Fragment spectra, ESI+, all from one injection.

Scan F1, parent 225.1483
83.0857	34
85.0288	754	C4H5O2+
95.0857	40	C7H11+
99.0443	339	C5H7O2+
107.0855	98	C8H11+
109.0648	85	C7H9O+
109.1012	98	C8H13+
121.1010	79	C9H13+
123.0806	122	C8H11O+
123.1168	999	C9H15+
125.0597	51	C7H9O2+
125.0960	66	C8H13O+
139.1113	32
147.1165	51	C11H15+ loss of C2H6O3
149.0957	146	C10H13O+ loss of C3H8O2
156.9751	33
165.0545	42
165.1272	93	C11H17O+ loss of C2H4O2
166.0578	90
167.1063	249	C10H15O2+ loss of C3H6O
175.0385	75
178.9576	44
183.1375	211	C11H19O2+ loss of C2H2O
189.1272	91	C13H17O+ loss of 2 H2O
201.9726	147
207.0649	189
207.1376	471	C13H19O2+ loss of H2O
225.1492	250	precursor
Annotation: The ion is C13H21O3+. (p = 1.00). Observed at 312 s.

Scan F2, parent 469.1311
145.0280	12	C9H5O2+
177.0542	135	C10H9O3+
317.0831	103	C11H18NaO9+
337.0900	9	C14H18NaO8+
423.0385	29
469.1306	999	precursor
Annotation: Likely formula C19H26O12 ([M+Na]+, ion C19H26NaO12+). Class: Organooxygen compounds. (p = 0.99). Observed at 344 s.
Candidates for C19H26O12 [M+Na]+, with the chance of each: COC(=O)c1ccc(OC2OC(CO)C(O)C(O)C2OC2OCC(O)(CO)C2O)cc1, p=0.06 | Gaultherin, COC(=O)c1ccccc1OC1OC(COC2OCC(O)C(O)C2O)C(O)C(O)C1O, p=0.05 | not listed, p=0.89

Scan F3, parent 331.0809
137.0231	509	C7H5O3+
175.0387	94	C10H7O3+
177.0544	77	C10H9O3+
221.0441	50	C11H9O5+
257.0800	61	C15H13O4+ loss of C2H2O3
285.0751	126	C16H13O5+ loss of CH2O2
287.0909	99	C16H15O5+ loss of CO2
313.0699	999	C17H13O6+ loss of H2O
331.0802	73	precursor
Annotation: The ion is C17H15O7+. (p = 1.00). Observed at 384 s.

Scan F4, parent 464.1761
57.0341	54	C3H5O+
69.0306	34
69.0338	175	C4H5O+
85.0287	123	C4H5O2+
87.0445	290	C4H7O2+
96.9960	51
97.0287	344	C5H5O2+
115.0390	862	C5H7O3+
127.0387	75	C6H7O3+
133.0494	999	C5H9O4+
145.0492	60	C6H9O4+
153.0545	501	C8H9O3+
177.0550	42
187.0595	39
215.2684	32
223.0595	50	C11H11O5+
259.0809	97	C11H15O7+
295.1024	103	C11H19O9+
390.4282	32
432.1427	34
Annotation: Level 3: C19H26O12 | [M+NH4]+ | Gaultherin or isomer | COC(=O)c1ccccc1OC1OC(COC2OCC(O)C(O)C2O)C(O)C(O)C1O. Class: Organic oxygen compounds > Organooxygen compounds. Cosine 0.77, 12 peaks. Observed at 346 s.

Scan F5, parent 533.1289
147.0439	49	C9H7O2+
163.0388	32
233.0597	31
251.0699	118	C16H11O3+
269.0803	186	C16H13O4+
295.0595	999	C17H11O5+
313.0699	369	C17H13O6+
323.0537	136	C18H11O6+
341.0648	551	C18H13O7+
515.1156	32
Annotation: Likely formula C25H24O13 ([M+H]+, ion C25H25O13+). (p = 0.93). Observed at 377 s.

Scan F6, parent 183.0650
72.9376	248
90.9479	123
95.0494	284	C6H7O+ loss of C3H4O3
113.9637	469
123.0440	999	C7H7O2+ loss of C2H4O2
131.9740	257
140.0465	168	C7H8O3+•
141.9583	320
148.9767	61
155.0699	549	C8H11O3+ loss of CO
159.9688	417
183.0649	211	precursor
Annotation: Likely formula C9H10O4 ([M+H]+, ion C9H11O4+). (p = 0.94). Observed at 384 s.
Candidates for C9H10O4 [M+H]+, with the chance of each: Syringaldehyde, COc1cc(C=O)cc(OC)c1O, p=0.38 | not listed, p=0.62

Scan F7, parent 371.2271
68.0783	39
89.0600	999	C4H9O2+ (*CCOCCO)
133.0858	724	C6H13O3+ (*CCOCCOCCO)
177.1118	276	C8H17O4+ (*CCOCCOCCOCCO)
221.1380	54	C10H21O5+ (*CCOCCOCCOCCOCCO)
283.1740	46	C12H27O7+ (*OCCOCCOCCOCCOCCOCCO)
327.2002	49	C14H31O8+ loss of C2H4O
371.2267	631	precursor
Annotation: [M+H]+ of C16H34O9: Octaethylene glycol, OCCOCCOCCOCCOCCOCCOCCOCCO. Class: Organooxygen compounds. (p = 0.92). Observed at 302 s.
Candidates for C16H34O9 [M+H]+, with the chance of each: Octaethylene glycol, OCCOCCOCCOCCOCCOCCOCCOCCO, p=0.92 | not listed, p=0.08

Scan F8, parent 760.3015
97.0022	38
167.0699	110	C9H11O3+
173.0598	124	C11H9O2+
179.2301	33
190.0625	43
205.0855	639	C12H13O3+
217.0859	159	C13H13O3+
235.0960	178	C13H15O4+
247.0962	47	C14H15O4+
265.0793	66
265.1065	999	C14H17O5+
310.3427	32
330.1136	34
331.1157	45
352.1742	31
383.1478	70	C22H23O6+
401.1594	369	C22H25O7+
419.1694	66
Annotation: C34H46O18, seen as [M+NH4]+. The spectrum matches Eleutheroside E, COc1cc(C2OCC3C(c4cc(OC)c(OC5OC(CO)C(O)C(O)C5O)c(OC)c4)OCC23)cc(OC)c1OC1OC(CO)C(O)C(O)C1O (MSI level 2). Regioisomers cannot be ruled out by MS2. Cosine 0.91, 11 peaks. Observed at 375 s.

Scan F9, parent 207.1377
68.9236	12
69.0338	18	C4H5O+
81.0701	14	C6H9+
85.0288	250	C4H5O2+
93.0698	13	C7H9+
95.0856	23	C7H11+
105.0701	68	C8H9+
107.0857	30	C8H11+
109.0648	31	C7H9O+ loss of C6H10O
109.1012	33	C8H13+ loss of C5H6O2
115.9643	12
119.0493	29	C8H7O+ loss of C5H12O
119.0856	78	C9H11+ loss of C4H8O2
121.1013	72	C9H13+ loss of C4H6O2
123.0806	37	C8H11O+ loss of C5H8O
123.1168	240	C9H15+ loss of C4H4O2
125.0595	16	C7H9O2+ loss of C6H10
131.0850	40	C10H11+ loss of C3H8O2
133.1010	16	C10H13+ loss of C3H6O2
143.0853	25	C11H11+ loss of C2H8O2
145.1009	82	C11H13+ loss of C2H6O2
146.1086	24
147.0437	47
147.0802	49	C10H11O+ loss of C3H8O
147.1165	322	C11H15+ loss of C2H4O2
149.0962	58	C10H13O+ loss of C3H6O
151.0751	42	C9H11O2+ loss of C4H8
156.0933	35	C12H12+•
161.1320	21	C12H17+ loss of CH2O2
163.1114	32	C11H15O+ loss of C2H4O
165.1274	14	C11H17O+ loss of C2H2O
171.1165	48	C13H15+ loss of 2 H2O
174.1031	44	C12H14O+•
175.0388	128
189.1270	268	C13H17O+ loss of H2O
207.1376	999	precursor
Annotation: The ion is C13H19O2+. (p = 1.00). Observed at 318 s.

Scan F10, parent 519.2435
69.0340	90	C4H5O+
133.1007	55	C10H13+
137.0957	47	C9H13O+
139.1112	117
147.1162	31	C11H15+
189.1267	138	C13H17O+
207.1376	456	C13H19O2+
225.1480	999	C13H21O3+
327.0842	61
387.1998	71	C19H31O8+
Annotation: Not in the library, but it fragments like Eriojaposide A (CC1=CC(=O)CC(C)(C)C1C=CC(C)OC1OC(COC2OCC(O)C(O)C2O)C(O)C(O)C1O) offset by +15.9949 = +O. Ion C24H39O12+, neutral C24H38O12. The link is tentative. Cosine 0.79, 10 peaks. Observed at 381 s.

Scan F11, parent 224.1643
58.0657	67	C3H8N+
60.0813	47	C3H10N+
93.0701	52	C7H9+
121.0648	75	C8H9O+
124.1120	807	C8H14N+
141.9585	31
153.9588	59
155.9744	70
156.9827	39
159.9689	54
165.0543	274
177.9561	67
200.9720	266
224.1634	999	precursor
Annotation: The ion is C13H22NO2+. (p = 0.93). Observed at 370 s.

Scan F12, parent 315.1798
57.0341	98	C3H5O+
71.0496	313	C4H7O+
73.0289	87	C3H5O2+
85.0288	208	C4H5O2+
93.0698	182	C7H9+
103.0393	94	C4H7O3+
105.0700	139	C8H9+
107.0858	295	C8H11+
109.0644	148	C7H9O+
109.1011	116	C8H13+
119.0854	340	C9H11+
123.0803	112	C8H11O+
131.0852	105	C10H11+
133.0490	197	C5H9O4+
135.1165	262	C10H15+
145.1007	153	C11H13+
147.0801	124	C10H11O+
147.1164	112	C11H15+
149.0957	135	C10H13O+
151.1115	103	C10H15O+
153.1268	174	C10H17O+
165.1271	999	C11H17O+
173.0950	247	C12H13O+
173.1324	102	C13H17+
177.1269	156	C12H17O+
189.1270	114	C13H17O+
191.1061	91
201.1268	96	C14H17O+
207.1370	97	C13H19O2+
219.1373	166	C14H19O2+ loss of C2H8O4
231.1371	96	C15H19O2+ loss of CH8O4
243.1374	121	C16H19O2+ loss of H8O4
261.1480	216	C16H21O3+ loss of 3 H2O
279.1587	235	C16H23O4+ loss of 2 H2O
297.1682	194
315.1794	820	precursor
Annotation: The ion is C16H27O6+. (p = 0.99). Observed at 276 s.

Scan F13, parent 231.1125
88.0396	197	C3H6NO2+
144.0806	999	C10H10N+ loss of C3H5NO2
231.1125	120	precursor
Annotation: Likely formula C13H14N2O2 ([M+H]+, ion C13H15N2O2+). (p = 0.93). Observed at 300 s.

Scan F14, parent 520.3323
87.0444	69	C4H7O2+
89.0600	999	C4H9O2+
133.0857	647	C6H13O3+
177.1117	216	C8H17O4+
221.1377	42	C10H21O5+
283.1744	37
503.3053	817	C22H47O12+ loss of NH3
520.3316	501	precursor
Annotation: Tentative: undecaethylene glycol (C22H46O12, [M+NH4]+), OCCOCCOCCOCCOCCOCCOCCOCCOCCOCCOCCO, or a close isomer. Belongs to Organic oxygen compounds > Organooxygen compounds. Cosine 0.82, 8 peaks. Observed at 390 s.

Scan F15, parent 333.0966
149.0595	72	C9H9O2+
177.0543	642	C10H9O3+
205.0492	770	C11H9O4+
315.0857	999	C17H15O6+ loss of H2O
333.0963	68	precursor
Annotation: Likely formula C17H16O7 ([M+H]+, ion C17H17O7+). (p = 0.88). Observed at 399 s.

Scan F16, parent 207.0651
91.0546	43	C7H7+ benzyl/tropylium
115.9642	53
119.0491	244	C8H7O+ loss of C3H4O3
147.0438	345	C9H7O2+ coumaroyl acylium
175.0387	999	C10H7O3+ loss of CH4O
189.1276	41
207.0648	559	precursor
Annotation: C11H12O5, seen as [M+H-H2O]+. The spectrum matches Sinapic acid, c1(C=CC(=O)O)cc(OC)c(O)c(OC)c1 (MSI level 2). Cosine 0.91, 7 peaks. Observed at 349 s.

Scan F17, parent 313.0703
151.0388	82	C8H7O3+
160.0516	89
161.0591	41	C10H9O2+
205.0646	35
223.0747	263	C15H11O2+ loss of C2H2O4
233.0593	263	C16H9O2+ loss of CH4O4
249.0541	39
251.0697	999	C16H11O3+ loss of CH2O3
267.0643	39
269.0802	912	C16H13O4+ loss of CO2
277.0491	140	C17H9O4+ loss of 2 H2O
295.0593	761	C17H11O5+ loss of H2O
313.0699	554	precursor
Annotation: The ion is C17H13O6+. Class: Naphthalenes. (p = 1.00). Observed at 378 s.

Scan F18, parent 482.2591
71.0496	45	C4H7O+
73.0289	96	C3H5O2+
85.0288	145	C4H5O2+
93.0701	41	C7H9+
97.0287	141	C5H5O2+
107.0855	38
115.0391	85	C5H7O3+
119.0855	31
125.1324	31
127.0390	96	C6H7O3+
133.0493	196	C5H9O4+
135.1167	166	C10H15+
145.0493	167	C6H9O4+
153.1271	999	C10H17O+
163.0600	96	C6H11O5+
165.1274	52	C11H17O+
241.0698	36
259.0809	106	C11H15O7+
285.1691	81	C15H25O5+
295.1019	182	C11H19O9+
297.1691	45
303.1788	36
315.1797	168	C16H27O6+
333.1898	233	C16H29O7+
465.2321	44	C21H37O11+ loss of NH3
482.2585	267	precursor
Annotation: The ion is C21H40NO11+. (p = 1.00). Observed at 391 s.

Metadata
Species: Solanum swartzianum
MS platform: Q Exactive Plus
Preparation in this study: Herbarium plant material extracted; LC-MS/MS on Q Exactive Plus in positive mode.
Study design: Herbarium leaf specimens from 15 Solanum species were profiled by untargeted LC-MS/MS. The design is a survey of species chemistry, with no treatment groups.
This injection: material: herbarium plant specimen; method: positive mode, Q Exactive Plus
Title: RFA Herbarium Solanum samples 2018
Tags: Solanum, Herbarium
